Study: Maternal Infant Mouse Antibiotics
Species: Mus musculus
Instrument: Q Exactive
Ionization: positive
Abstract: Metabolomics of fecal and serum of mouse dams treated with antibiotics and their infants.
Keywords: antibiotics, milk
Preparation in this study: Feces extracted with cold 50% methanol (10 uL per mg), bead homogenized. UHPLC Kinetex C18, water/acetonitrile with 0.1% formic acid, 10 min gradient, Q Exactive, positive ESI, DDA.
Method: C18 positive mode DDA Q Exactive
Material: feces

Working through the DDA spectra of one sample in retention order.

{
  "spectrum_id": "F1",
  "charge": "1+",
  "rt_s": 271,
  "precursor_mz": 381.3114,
  "peaks": [[60.081, 1702, "C3H10N+"], [67.055, 828, "C5H7+"], [69.070, 1040, "C5H9+"], [70.066, 770, "C4H8N+"], [72.081, 1772, "C4H10N+"], [81.070, 1259, "C6H9+"], [85.029, 10000, "C4H5O2+"], [95.086, 784, "C7H11+"], [109.101, 984, "C8H13+"], [219.175, 2034, "C15H23O+"], [257.190, 4011], [328.264, 1020, "C22H34NO+ loss of 2 H2O + NH3"], [345.291, 1138, "C22H37N2O+ loss of 2 H2O"], [363.301, 1525, "C22H39N2O2+ loss of H2O"]]
}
Tentative composition C22H41N2O3+.

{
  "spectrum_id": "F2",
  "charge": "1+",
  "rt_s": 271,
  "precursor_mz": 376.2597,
  "peaks": [[57.070, 1101, "C4H9+"], [126.055, 95, "C6H8NO2+"], [209.129, 604, "C11H17N2O2+"], [210.113, 112, "C11H16NO3+"], [218.129, 140, "C12H16N3O+"], [219.113, 74, "C12H15N2O2+"], [275.175, 235, "C16H23N2O2+"], [292.202, 431, "C16H26N3O2+ loss of C5H8O"], [293.186, 704, "C16H25N2O3+ loss of C5H9N"], [294.190, 93], [302.187, 1233, "C17H24N3O2+ loss of C4H10O"], [303.190, 219], [358.250, 132, "C21H32N3O2+ loss of H2O"], [376.260, 10000, "C21H34N3O3+ (precursor)"]]
}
Ion formula C21H34N3O3+; adduct and structure open. Class: Benzene and substituted derivatives.

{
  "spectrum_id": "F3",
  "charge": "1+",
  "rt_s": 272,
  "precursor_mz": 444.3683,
  "peaks": [[60.081, 1603, "C3H10N+"], [81.070, 366], [83.086, 231], [85.029, 10000, "C4H5O2+"], [86.032, 406], [95.086, 373], [97.101, 210], [109.101, 280], [121.101, 235], [135.117, 305], [144.102, 419, "C7H14NO2+"], [205.195, 258], [287.222, 621, "C16H31O4+"], [444.369, 2183, "C25H50NO5+ (precursor)"]]
}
Fragments are those of a acylcarnitine. Mass fits CAR 18:0;O, C25H49NO5, as [M+H]+.

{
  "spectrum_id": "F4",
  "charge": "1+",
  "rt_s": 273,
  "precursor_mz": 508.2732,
  "peaks": [[81.070, 837, "C6H9+"], [95.086, 490, "C7H11+"], [107.086, 424, "C8H11+"], [126.022, 4678, "C2H8NO3S+"], [135.117, 511, "C10H15+"], [151.076, 10000, "C9H11O2+"], [152.079, 853], [177.091, 411, "C11H13O2+"], [177.128, 389], [191.107, 2720, "C12H15O2+"], [205.123, 1185, "C13H17O2+"], [222.080, 515, "C8H16NO4S+"], [234.080, 671, "C9H16NO4S+"], [358.205, 447, "C18H32NO4S+"]]
}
Likely formula C27H41NO6S ([M+H]+, ion C27H42NO6S+). Class: Prenol lipids.
Structure candidates for C27H41NO6S [M+H]+, most likely first: CC(=CCCC1(C)CCc2cc(O)c(C)c(C)c2O1)CCC=C(C)CCC(=O)NCCS(=O)(=O)O (in silico): 0.21; none of these: 0.79

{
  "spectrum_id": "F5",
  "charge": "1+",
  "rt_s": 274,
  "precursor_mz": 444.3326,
  "peaks": [[60.081, 2438, "C3H10N+"], [81.070, 541, "C6H9+"], [85.029, 10000, "C4H5O2+"], [86.032, 421], [95.086, 529, "C7H11+"], [109.101, 531, "C8H13+"], [121.101, 421, "C9H13+"], [135.117, 467, "C10H15+"], [144.102, 443, "C7H14NO2+"], [205.195, 609, "C15H25+"], [223.206, 482, "C15H27O+"], [269.211, 453, "C16H29O3+"], [287.222, 1915, "C16H31O4+"], [444.333, 3577, "C24H46NO6+ (precursor)"]]
}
Lipid: CAR 17:1;O2 (C24H45NO6, [M+H]+).

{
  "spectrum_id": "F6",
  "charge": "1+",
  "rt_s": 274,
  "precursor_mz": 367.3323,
  "peaks": [[60.081, 662, "C3H10N+"], [67.055, 700, "C5H7+"], [72.081, 7310, "C4H10N+"], [81.070, 1025, "C6H9+"], [85.029, 9268, "C4H5O2+"], [95.086, 1406, "C7H11+"], [109.101, 917, "C8H13+"], [123.117, 580, "C9H15+"], [207.175, 699, "C14H23O+"], [225.185, 1151, "C14H25O2+"], [309.206, 1951], [350.306, 7866, "C22H40NO2+ loss of NH3"], [351.309, 2158], [367.332, 10000, "C22H43N2O2+ (precursor)"]]
}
Ion formula C22H43N2O2+; adduct and structure open.

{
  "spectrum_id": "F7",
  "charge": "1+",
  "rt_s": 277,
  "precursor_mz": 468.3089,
  "peaks": [[57.070, 126], [60.081, 748, "C3H10N+"], [81.070, 213], [85.029, 638, "C4H5O2+"], [86.097, 1858, "C5H12N+"], [95.086, 208], [104.107, 9790, "C5H14NO+"], [105.111, 476], [125.000, 640, "C2H6O4P+"], [184.074, 10000, "C5H15NO4P+"], [185.077, 509], [285.242, 237], [450.298, 304], [468.308, 780, "C22H47NO7P+ (precursor)"]]
}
[M+H]+ of LPC 14:0, C22H46NO7P (rule-based lipid annotation). Branching and the place of the chain on the backbone are not determined.

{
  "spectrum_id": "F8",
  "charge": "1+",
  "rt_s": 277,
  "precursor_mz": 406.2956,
  "peaks": [[81.070, 873, "C6H9+"], [95.086, 1058, "C7H11+"], [108.044, 1139], [126.055, 1458], [145.101, 1165, "C11H13+"], [147.117, 3792, "C11H15+"], [307.243, 1092, "C23H31+ loss of CH9NO4"], [325.253, 5952, "C23H33O+ loss of CH7NO3"], [326.256, 1957], [335.238, 864, "C24H31O+ loss of H9NO3"], [353.248, 2271, "C24H33O2+ loss of 2 H2O + NH3"], [371.259, 10000, "C24H35O3+ loss of H2O + NH3"], [372.261, 1934], [389.270, 2059, "C24H37O4+ loss of NH3"]]
}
Ion formula C24H40NO4+; adduct and structure open. Class: Steroids and steroid derivatives.

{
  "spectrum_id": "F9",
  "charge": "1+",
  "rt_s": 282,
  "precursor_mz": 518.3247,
  "peaks": [[60.081, 541, "C3H10N+"], [81.070, 156], [86.097, 1934, "C5H12N+"], [93.070, 133], [95.086, 228], [104.107, 9644, "C5H14NO+"], [105.111, 414], [125.000, 830, "C2H6O4P+"], [184.074, 10000, "C5H15NO4P+"], [185.077, 468], [252.269, 186], [264.269, 423, "C18H34N+"], [500.313, 167], [518.325, 268, "C26H49NO7P+ (precursor)"]]
}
Level 3: LPC 18:3 | C26H48NO7P | [M+H]+.

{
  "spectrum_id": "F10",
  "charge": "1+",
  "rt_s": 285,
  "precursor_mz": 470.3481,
  "peaks": [[60.081, 3018, "C3H10N+"], [67.055, 729, "C5H7+"], [81.070, 1007, "C6H9+"], [85.029, 10000, "C4H5O2+"], [93.070, 837, "C7H9+"], [95.086, 892, "C7H11+"], [107.086, 739, "C8H11+"], [121.101, 2314, "C9H13+"], [135.117, 1741, "C10H15+"], [144.102, 770, "C7H14NO2+"], [149.133, 494, "C11H17+"], [277.216, 1416, "C18H29O2+"], [379.248, 566], [470.348, 3081, "C26H48NO6+ (precursor)"]]
}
Fragments are those of a acylcarnitine. Mass fits CAR 19:2;O2, C26H47NO6, as [M+H]+.

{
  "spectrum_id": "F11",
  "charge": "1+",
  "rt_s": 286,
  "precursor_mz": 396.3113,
  "peaks": [[55.055, 262], [60.081, 1604, "C3H10N+"], [67.055, 173], [69.070, 599, "C5H9+"], [81.070, 353], [83.086, 332], [85.029, 10000, "C4H5O2+"], [86.032, 386], [95.086, 346], [97.101, 271], [109.101, 231], [144.102, 355], [217.195, 218], [396.311, 3308, "C23H42NO4+ (precursor)"]]
}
Ion formula C23H42NO4+; adduct and structure open. Class: Fatty Acyls.

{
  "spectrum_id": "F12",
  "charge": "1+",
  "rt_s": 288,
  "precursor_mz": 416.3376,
  "peaks": [[60.081, 1260, "C3H10N+"], [69.070, 170], [83.086, 185], [85.029, 10000, "C4H5O2+"], [86.032, 420], [87.055, 187], [95.086, 176], [97.101, 140], [103.039, 406, "C4H7O3+"], [133.061, 1494], [144.102, 415, "C7H14NO2+"], [145.050, 584, "C6H9O4+"], [237.221, 127], [416.337, 3765, "C23H46NO5+ (precursor)"]]
}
Level 3: CAR 16:0;O | C23H45NO5 | [M+H]+.
